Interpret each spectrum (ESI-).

{"spectrum": "F1", "precursorCharge": "1-", "selectedIonMz": 474.0894, "msms": [[59.0138, 0.079, "C2H3O2-"], [61.9883, 0.907], [109.0296, 0.163, "C6H5O2-"], [152.0116, 0.164, "C7H4O4-•"], [153.0194, 0.331, "C7H5O4-"], [195.0300, 0.752, "C9H7O5-"], [255.0514, 1.000, "C11H11O7-"], [315.0724, 0.139, "C13H15O9- (loss of C5H5NO5)"]]}
ID: Formula only (level 4): ion C18H20NO14-; adduct uncertain. CE 27.5.

{"spectrum": "F2", "precursorCharge": "1-", "selectedIonMz": 474.2629, "msms": [[61.9884, 0.048], [78.9589, 0.110, "O3P-"], [277.2176, 1.000, "C18H29O2- (loss of C5H12NO5P)"], [474.2627, 0.097, "C23H41NO7P- (precursor)"]]}
ID: lysophosphatidylethanolamine; LPE 18:3; C23H42NO7P; [M-H]-. Double-bond position and branching are not determined. CE 27.5.

{"spectrum": "F3", "precursorCharge": "1-", "selectedIonMz": 475.1253, "msms": [[65.0033, 0.110, "C4HO-"], [83.0139, 0.069, "C4H3O2-"], [93.0346, 0.109, "C6H5O-"], [107.0139, 0.209], [119.0502, 0.643, "C8H7O-"], [151.0038, 0.598], [177.0195, 0.078, "C9H5O4-"], [271.0616, 1.000, "C15H11O5-"]]}
ID: Ion C23H23O11-, likely [M-H]- of C23H24O11; structure open. Likely class: Flavonoids. CE 27.5.

{"spectrum": "F4", "precursorCharge": "1-", "selectedIonMz": 475.1824, "msms": [[59.0139, 0.581, "C2H3O2-"], [146.0375, 0.639, "C9H6O2-•"], [161.0608, 0.192, "C10H9O2-"], [164.0480, 0.429, "C9H8O3-•"], [179.0715, 1.000, "C10H11O3-"]]}
ID: The ion is C21H31O12-. CE 27.5.

{"spectrum": "F5", "precursorCharge": "1-", "selectedIonMz": 475.1825, "msms": [[59.0138, 1.000, "C2H3O2-"], [71.0137, 0.398, "C3H3O2-"], [85.0294, 0.097, "C4H5O2-"], [89.0244, 0.514, "C3H5O3-"], [96.9600, 0.235], [101.0243, 0.209, "C4H5O3-"], [113.0245, 0.211, "C5H5O3-"], [119.0350, 0.164, "C4H7O4-"], [133.0296, 0.073, "C8H5O2-"], [135.0452, 0.116, "C8H7O2-"], [137.0245, 0.055, "C7H5O3-"], [161.0247, 0.199, "C9H5O3-"], [161.0458, 0.055, "C6H9O5-"], [179.0562, 0.284, "C6H11O6-"], [190.0637, 0.299, "C11H10O3-•"], [205.0872, 0.448, "C12H13O3-"], [235.0974, 0.059, "C13H15O4-"], [253.1078, 0.140, "C13H17O5-"]]}
ID: The ion is C21H31O12-. CE 27.5.

{"spectrum": "F6", "precursorCharge": "1-", "selectedIonMz": 475.2189, "msms": [[59.0138, 1.000, "C2H3O2-"], [71.0138, 0.112, "C3H3O2-"], [85.0296, 0.061, "C4H5O2-"], [89.0245, 0.052, "C3H5O3-"], [101.0244, 0.079, "C4H5O3-"], [113.0245, 0.057, "C5H5O3-"], [389.2191, 0.069, "C19H33O8- (loss of C3H2O3)"], [431.2292, 0.056, "C21H35O9- (loss of CO2)"]]}
ID: Ion C22H35O11-, likely [M-H]- of C22H36O11; structure open. CE 27.5.

{"spectrum": "F7", "precursorCharge": "1-", "selectedIonMz": 475.2190, "msms": [[59.0139, 1.000, "C2H3O2-"], [71.0138, 0.107, "C3H3O2-"], [73.0294, 0.043, "C3H5O2-"], [85.0294, 0.057, "C4H5O2-"], [89.0245, 0.053, "C3H5O3-"], [101.0243, 0.072, "C4H5O3-"], [113.0245, 0.058, "C5H5O3-"], [389.2178, 0.072, "C19H33O8- (loss of C3H2O3)"], [431.2302, 0.045, "C21H35O9- (loss of CO2)"]]}
ID: Ion C22H35O11-, likely [M-H]- of C22H36O11; structure open. CE 27.5.

{"spectrum": "F8", "precursorCharge": "1-", "selectedIonMz": 476.2786, "msms": [[78.9590, 0.209, "O3P-"], [140.0119, 0.073, "C2H7NO4P-"], [196.0383, 0.094, "C5H11NO5P-"], [279.2332, 1.000, "C18H31O2- (loss of C5H12NO5P)"], [476.2787, 0.225, "C23H43NO7P- (precursor)"]]}
ID: Fragments are those of a lysophosphatidylethanolamine. Mass fits LPE 18:2, C23H44NO7P, as [M-H]-. CE 27.5.

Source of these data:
Species named by the depositors: Alsophila spinulosa
Acquired on: Q Exactive
Title: Reference metabolome of Alsophila spinulosa, several tissues, redundant spectra removed
